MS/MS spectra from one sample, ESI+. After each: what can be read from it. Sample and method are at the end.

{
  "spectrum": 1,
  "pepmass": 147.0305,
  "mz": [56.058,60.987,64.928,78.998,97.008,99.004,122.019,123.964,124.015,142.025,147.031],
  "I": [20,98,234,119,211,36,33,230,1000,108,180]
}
Unknown. RT 11.1 min.

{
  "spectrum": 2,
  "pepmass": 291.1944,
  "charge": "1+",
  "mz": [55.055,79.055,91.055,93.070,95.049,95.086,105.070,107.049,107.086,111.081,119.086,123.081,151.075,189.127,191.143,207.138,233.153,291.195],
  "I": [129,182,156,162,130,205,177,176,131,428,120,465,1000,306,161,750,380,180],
  "label": ["C4H7+","C6H7+","C7H7+","C7H9+","C6H7O+","C7H11+","C8H9+","C7H7O+","C8H11+","C7H11O+","C9H11+","C8H11O+","C9H11O2+","C13H17O+","C13H19O+","C13H19O2+ loss of C5H8O","C15H21O2+ loss of C3H6O","precursor"]
}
Composition C18H27O3+; not identified further. Confidence 0.99. RT 11.1 min.

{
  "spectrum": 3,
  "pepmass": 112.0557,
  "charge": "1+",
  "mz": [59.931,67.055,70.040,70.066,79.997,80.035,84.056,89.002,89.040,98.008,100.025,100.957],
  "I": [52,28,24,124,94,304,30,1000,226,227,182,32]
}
Unassigned. RT 11.2 min.

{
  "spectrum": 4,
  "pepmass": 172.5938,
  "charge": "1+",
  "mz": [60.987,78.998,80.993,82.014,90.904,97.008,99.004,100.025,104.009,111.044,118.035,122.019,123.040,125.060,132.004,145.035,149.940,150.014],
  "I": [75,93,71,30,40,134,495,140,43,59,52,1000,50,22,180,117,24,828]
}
Unknown. RT 11.2 min.

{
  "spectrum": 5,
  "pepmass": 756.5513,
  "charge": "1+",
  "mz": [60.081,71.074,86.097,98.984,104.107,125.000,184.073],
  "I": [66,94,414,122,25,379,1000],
  "label": ["C3H10N+","","C5H12N+","H4O4P+","","C2H6O4P+","C5H15NO4P+"]
}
Lipid: PC 34:3 (C42H78NO8P, [M+H]+). RT 11.2 min.

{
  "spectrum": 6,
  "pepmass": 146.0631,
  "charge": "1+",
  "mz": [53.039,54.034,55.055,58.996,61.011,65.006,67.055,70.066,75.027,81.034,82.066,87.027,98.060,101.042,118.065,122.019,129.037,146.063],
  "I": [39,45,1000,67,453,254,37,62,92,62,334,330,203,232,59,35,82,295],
  "label": ["","C3H4N+ loss of C3H8OS","C4H7+ loss of C2H5NOS","C2H3S+ loss of C4H9NO","C2H5S+ loss of C4H7NO","CH5OS+ loss of C5H7N","","C4H8N+ loss of C2H4OS","C3H7S+ loss of C3H5NO","C5H5O+ loss of CH7NS","C5H8N+ loss of CH4OS","C4H7S+ loss of C2H5NO","C5H8NO+ loss of CH4S","C5H9S+ loss of CH3NO","","","C6H9OS+ loss of NH3","precursor"]
}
Composition C6H12NOS+; not identified further. Likely class: Sulfoxides. Confidence 1.00. RT 11.2 min.

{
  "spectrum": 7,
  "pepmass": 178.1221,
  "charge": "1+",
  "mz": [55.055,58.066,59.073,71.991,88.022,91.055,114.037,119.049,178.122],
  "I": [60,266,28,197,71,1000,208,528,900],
  "label": ["C4H7+","C3H8N+","","","","C7H7+ loss of C4H9NO","","C8H7O+ loss of C3H9N","precursor"]
}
Composition C11H16NO+; not identified further. Confidence 1.00. RT 11.3 min.
Structure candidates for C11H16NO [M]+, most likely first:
- trimethyl-(2-oxo-1-phenylethyl)azanium, C[N+](C)(C)C(C=O)c1ccccc1, p=0.09
- (4-formylphenyl)methyl-trimethylazanium, C[N+](C)(C)Cc1ccc(C=O)cc1, p=0.09
- trimethyl(phenacyl)azanium, C[N+](C)(C)CC(=O)c1ccccc1, p=0.07
- not listed, p=0.75

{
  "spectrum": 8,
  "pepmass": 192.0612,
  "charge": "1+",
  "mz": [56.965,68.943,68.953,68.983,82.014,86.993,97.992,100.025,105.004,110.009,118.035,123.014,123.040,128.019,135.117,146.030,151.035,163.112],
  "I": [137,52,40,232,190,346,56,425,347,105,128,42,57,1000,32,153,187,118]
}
No annotation. RT 11.3 min.

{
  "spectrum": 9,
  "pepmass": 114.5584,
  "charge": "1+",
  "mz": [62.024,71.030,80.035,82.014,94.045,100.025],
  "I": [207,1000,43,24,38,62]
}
Unassigned. RT 11.3 min.

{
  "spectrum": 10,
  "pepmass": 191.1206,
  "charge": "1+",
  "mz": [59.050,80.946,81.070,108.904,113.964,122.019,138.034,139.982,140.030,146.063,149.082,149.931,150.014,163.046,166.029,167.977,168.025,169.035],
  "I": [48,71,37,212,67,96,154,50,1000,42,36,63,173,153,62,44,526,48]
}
No annotation. RT 11.4 min.

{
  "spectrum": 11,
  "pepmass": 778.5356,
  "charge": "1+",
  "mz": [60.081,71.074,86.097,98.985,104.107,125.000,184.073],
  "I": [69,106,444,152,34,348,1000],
  "label": ["C3H10N+","","C5H12N+","","","",""]
}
Composition C42H78NNaO8P+; not identified further. Likely class: Glycerophospholipids. This ion alone may not settle the call. Confidence 0.91. RT 11.4 min.

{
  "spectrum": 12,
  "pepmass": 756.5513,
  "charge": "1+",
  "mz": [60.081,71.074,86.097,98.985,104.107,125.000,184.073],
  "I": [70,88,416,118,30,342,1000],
  "label": ["C3H10N+","","C5H12N+","H4O4P+","","C2H6O4P+","C5H15NO4P+"]
}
Fragments are those of a phosphatidylcholine. Mass fits PC 34:3, C42H78NO8P, as [M+H]+. RT 11.4 min.

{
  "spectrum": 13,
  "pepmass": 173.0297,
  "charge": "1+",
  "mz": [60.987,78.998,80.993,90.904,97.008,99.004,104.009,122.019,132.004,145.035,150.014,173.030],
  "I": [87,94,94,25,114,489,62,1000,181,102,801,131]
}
No confident match or formula. RT 11.4 min.

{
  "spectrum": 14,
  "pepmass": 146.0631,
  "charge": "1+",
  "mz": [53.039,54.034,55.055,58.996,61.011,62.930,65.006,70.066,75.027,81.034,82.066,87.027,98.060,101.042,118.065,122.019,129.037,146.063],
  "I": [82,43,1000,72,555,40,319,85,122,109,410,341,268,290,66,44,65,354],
  "label": ["C4H5+ loss of C2H7NOS","C3H4N+ loss of C3H8OS","C4H7+ loss of C2H5NOS","C2H3S+ loss of C4H9NO","C2H5S+ loss of C4H7NO","","CH5OS+ loss of C5H7N","C4H8N+ loss of C2H4OS","C3H7S+ loss of C3H5NO","C5H5O+ loss of CH7NS","C5H8N+ loss of CH4OS","C4H7S+ loss of C2H5NO","C5H8NO+ loss of CH4S","C5H9S+ loss of CH3NO","","","C6H9OS+ loss of NH3","precursor"]
}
Composition C6H12NOS+; not identified further. Likely class: Sulfoxides. Confidence 1.00. RT 11.4 min.

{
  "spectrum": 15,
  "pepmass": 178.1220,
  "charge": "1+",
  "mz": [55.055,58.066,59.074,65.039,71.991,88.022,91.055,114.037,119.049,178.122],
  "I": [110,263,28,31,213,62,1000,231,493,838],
  "label": ["C4H7+","C3H8N+","","","","","C7H7+ loss of C4H9NO","","C8H7O+ loss of C3H9N","precursor"]
}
Composition C11H16NO+; not identified further. Confidence 1.00. RT 11.4 min.
Structure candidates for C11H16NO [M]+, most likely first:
- trimethyl-(2-oxo-1-phenylethyl)azanium, C[N+](C)(C)C(C=O)c1ccccc1, p=0.09
- (4-formylphenyl)methyl-trimethylazanium, C[N+](C)(C)Cc1ccc(C=O)cc1, p=0.09
- trimethyl(phenacyl)azanium, C[N+](C)(C)CC(=O)c1ccccc1, p=0.07
- not listed, p=0.75

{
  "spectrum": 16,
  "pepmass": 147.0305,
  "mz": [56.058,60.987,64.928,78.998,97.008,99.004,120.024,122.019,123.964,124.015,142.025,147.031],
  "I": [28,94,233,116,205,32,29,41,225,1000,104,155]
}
Unknown. RT 11.5 min.

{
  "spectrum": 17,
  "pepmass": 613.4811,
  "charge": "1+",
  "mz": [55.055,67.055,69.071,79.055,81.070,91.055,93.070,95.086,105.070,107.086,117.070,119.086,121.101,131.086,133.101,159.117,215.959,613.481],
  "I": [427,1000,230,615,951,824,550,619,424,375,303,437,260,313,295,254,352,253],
  "label": ["C4H7+","C5H7+","C5H9+","C6H7+","C6H9+","C7H7+","C7H9+","C7H11+","C8H9+","C8H11+","C9H9+","C9H11+","C9H13+","C10H11+","C10H13+","C12H15+","","precursor"]
}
Ion C39H65O5+, likely [M+H]+ of C39H64O5; structure open. Likely class: Glycerolipids. Confidence 0.97. RT 11.5 min.

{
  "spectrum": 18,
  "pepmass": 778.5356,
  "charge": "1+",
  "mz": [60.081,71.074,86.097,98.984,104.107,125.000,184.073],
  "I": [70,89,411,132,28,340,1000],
  "label": ["C3H10N+","","C5H12N+","","","",""]
}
Composition C42H78NNaO8P+; not identified further. Likely class: Glycerophospholipids. This ion alone may not settle the call. Confidence 0.96. RT 11.6 min.

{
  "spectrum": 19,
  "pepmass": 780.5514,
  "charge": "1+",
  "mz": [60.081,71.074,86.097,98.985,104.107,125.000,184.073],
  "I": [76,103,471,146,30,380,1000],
  "label": ["C3H10N+","","C5H12N+","H4O4P+","","C2H6O4P+","C5H15NO4P+"]
}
PC 36:5, C44H78NO8P, [M+H]+; phosphatidylcholine by its class-specific fragments. Only the total of carbons and double bonds is known. RT 11.6 min.

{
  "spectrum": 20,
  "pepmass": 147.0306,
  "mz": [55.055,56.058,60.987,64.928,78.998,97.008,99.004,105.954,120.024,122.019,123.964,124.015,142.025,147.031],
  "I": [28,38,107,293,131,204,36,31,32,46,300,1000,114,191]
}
Unknown. RT 11.6 min.

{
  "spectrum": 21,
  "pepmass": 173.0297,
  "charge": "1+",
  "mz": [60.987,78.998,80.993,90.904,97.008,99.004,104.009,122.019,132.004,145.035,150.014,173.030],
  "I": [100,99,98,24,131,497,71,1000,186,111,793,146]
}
No annotation. RT 11.6 min.

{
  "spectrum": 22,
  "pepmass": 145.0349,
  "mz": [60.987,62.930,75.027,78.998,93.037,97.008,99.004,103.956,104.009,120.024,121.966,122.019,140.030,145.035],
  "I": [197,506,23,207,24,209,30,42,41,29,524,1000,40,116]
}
No confident match or formula. RT 11.6 min.

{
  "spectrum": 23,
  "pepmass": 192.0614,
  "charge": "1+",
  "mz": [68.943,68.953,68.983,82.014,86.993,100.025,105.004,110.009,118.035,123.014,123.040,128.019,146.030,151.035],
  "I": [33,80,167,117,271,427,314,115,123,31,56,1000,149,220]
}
No confident match or formula. RT 11.7 min.

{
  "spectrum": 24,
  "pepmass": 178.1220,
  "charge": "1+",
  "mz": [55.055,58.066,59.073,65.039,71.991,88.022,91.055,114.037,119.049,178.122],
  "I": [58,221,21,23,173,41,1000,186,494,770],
  "label": ["C4H7+","C3H8N+","","","","","C7H7+ loss of C4H9NO","","C8H7O+ loss of C3H9N","precursor"]
}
Composition C11H16NO+; not identified further. Confidence 1.00. RT 11.7 min.
Structure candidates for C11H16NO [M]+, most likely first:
- trimethyl-(2-oxo-1-phenylethyl)azanium, C[N+](C)(C)C(C=O)c1ccccc1, p=0.09
- (4-formylphenyl)methyl-trimethylazanium, C[N+](C)(C)Cc1ccc(C=O)cc1, p=0.09
- trimethyl(phenacyl)azanium, C[N+](C)(C)CC(=O)c1ccccc1, p=0.07
- not listed, p=0.75

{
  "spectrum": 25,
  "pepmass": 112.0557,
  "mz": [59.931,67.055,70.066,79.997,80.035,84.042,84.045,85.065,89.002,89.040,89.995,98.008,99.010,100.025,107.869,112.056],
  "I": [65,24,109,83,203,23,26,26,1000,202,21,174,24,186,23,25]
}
Not annotated. RT 11.8 min.

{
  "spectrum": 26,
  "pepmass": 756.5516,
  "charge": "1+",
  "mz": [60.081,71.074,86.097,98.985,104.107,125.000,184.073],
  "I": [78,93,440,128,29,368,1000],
  "label": ["C3H10N+","","C5H12N+","H4O4P+","","C2H6O4P+","C5H15NO4P+"]
}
Lipid: PC 34:3 (C42H78NO8P, [M+H]+). RT 11.8 min.

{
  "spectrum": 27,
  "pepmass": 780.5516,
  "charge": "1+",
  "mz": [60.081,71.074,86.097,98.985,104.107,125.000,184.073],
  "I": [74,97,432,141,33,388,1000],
  "label": ["C3H10N+","","C5H12N+","H4O4P+","","C2H6O4P+","C5H15NO4P+"]
}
Lipid: PC 36:5 (C44H78NO8P, [M+H]+). RT 11.8 min.

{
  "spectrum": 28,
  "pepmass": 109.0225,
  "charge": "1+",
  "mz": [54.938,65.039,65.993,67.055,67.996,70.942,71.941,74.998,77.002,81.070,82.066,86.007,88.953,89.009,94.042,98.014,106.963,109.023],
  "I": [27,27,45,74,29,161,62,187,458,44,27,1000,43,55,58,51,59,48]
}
Unknown. RT 11.8 min.

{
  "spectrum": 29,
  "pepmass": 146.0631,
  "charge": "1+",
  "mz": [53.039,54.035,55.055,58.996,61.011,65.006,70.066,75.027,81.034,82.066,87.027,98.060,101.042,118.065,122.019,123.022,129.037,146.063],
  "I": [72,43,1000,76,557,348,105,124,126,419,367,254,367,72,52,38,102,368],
  "label": ["C4H5+ loss of C2H7NOS","C3H4N+ loss of C3H8OS","C4H7+ loss of C2H5NOS","C2H3S+ loss of C4H9NO","C2H5S+ loss of C4H7NO","CH5OS+ loss of C5H7N","C4H8N+ loss of C2H4OS","C3H7S+ loss of C3H5NO","C5H5O+ loss of CH7NS","C5H8N+ loss of CH4OS","C4H7S+ loss of C2H5NO","C5H8NO+ loss of CH4S","C5H9S+ loss of CH3NO","","","","C6H9OS+ loss of NH3","precursor"]
}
Composition C6H12NOS+; not identified further. Likely class: Sulfoxides. Confidence 1.00. RT 11.8 min.

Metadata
Sample origin: Arabidopsis thaliana
Acquired on: Q Exactive
Sample: time: 0 h after wounding; method: C18 reverse phase, positive ESI, Q Exactive; genotype: sulfotransferase 2a mutant; setting: far-red enriched light; extract: methanol-water (1:1); material: leaves; treatment: wounding
Dataset: Athaliana WT mutant 0-6h positive mode
Repository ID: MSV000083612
